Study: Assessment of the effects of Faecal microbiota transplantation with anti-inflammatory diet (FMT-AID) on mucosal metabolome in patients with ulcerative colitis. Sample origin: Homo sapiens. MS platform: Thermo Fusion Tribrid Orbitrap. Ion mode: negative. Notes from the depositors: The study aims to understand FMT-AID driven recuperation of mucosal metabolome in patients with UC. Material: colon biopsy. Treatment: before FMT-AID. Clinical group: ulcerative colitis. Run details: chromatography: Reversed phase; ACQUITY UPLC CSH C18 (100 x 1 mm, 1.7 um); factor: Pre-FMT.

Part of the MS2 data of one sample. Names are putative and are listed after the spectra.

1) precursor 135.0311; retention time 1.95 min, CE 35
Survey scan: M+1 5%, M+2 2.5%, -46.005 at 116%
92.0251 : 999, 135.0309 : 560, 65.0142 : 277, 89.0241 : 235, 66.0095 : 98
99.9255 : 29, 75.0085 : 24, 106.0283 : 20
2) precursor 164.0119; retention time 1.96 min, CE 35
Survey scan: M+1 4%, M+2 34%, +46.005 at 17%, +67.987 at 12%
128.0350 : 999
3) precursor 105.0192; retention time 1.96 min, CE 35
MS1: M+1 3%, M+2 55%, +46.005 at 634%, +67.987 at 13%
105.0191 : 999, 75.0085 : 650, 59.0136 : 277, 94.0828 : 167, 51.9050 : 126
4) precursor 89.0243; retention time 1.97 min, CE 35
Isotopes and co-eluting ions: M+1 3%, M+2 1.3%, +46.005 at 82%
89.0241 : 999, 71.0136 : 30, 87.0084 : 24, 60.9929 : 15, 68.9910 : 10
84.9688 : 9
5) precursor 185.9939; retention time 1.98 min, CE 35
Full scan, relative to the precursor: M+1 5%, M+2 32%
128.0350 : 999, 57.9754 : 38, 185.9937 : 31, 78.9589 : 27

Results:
1 (135.0311): Composition C5H3N4O-; not identified further.
Peak formulas, by exact mass: 65.0142 = C3HN2- (C2H2N2O lost); 92.0251 = C4H2N3- (HNCO lost); 135.0309 = C5H3N4O- (precursor)
2 (164.0119): Composition C5H7ClNO3-; not identified further. Confidence 0.99.
Chance of each structure: Pyroglutamic acid, O=C1CCC(C(=O)O)N1 as [M+Cl]-, p=0.28; 2-amino-5-chloro-5-oxopentanoic acid, NC(CCC(=O)Cl)C(=O)O as [M-H]-, p=0.14; 4-(carbonochloridoylamino)butanoic acid, O=C(O)CCCNC(=O)Cl as [M-H]-, p=0.06; 4-Oxoproline, O=C1CNC(C(=O)O)C1 as [M+Cl]-, p=0.03; none of these, p=0.49
Peak formulas, by exact mass: 128.0350 = C5H6NO3- (HCl lost)
3 (105.0192): Composition C3H5O4-; not identified further. Confidence 0.97.
Peak formulas, by exact mass: 59.0136 = C2H3O2- (CH2O2 lost); 75.0085 = C2H3O3- (CH2O lost); 105.0191 = C3H5O4- (precursor)
4 (89.0243): Composition C3H5O3-; not identified further.
Peak formulas, by exact mass: 60.9929 = CHO3- (C2H4 lost); 71.0136 = C3H3O2- (H2O lost); 89.0241 = C3H5O3- (precursor)
5 (185.9939): Composition C5H6ClNNaO3-; not identified further. This ion alone may not settle the call.
Peak formulas, by exact mass: 128.0350 = C5H6NO3- (ClNa lost); 185.9937 = C5H6ClNNaO3- (precursor)
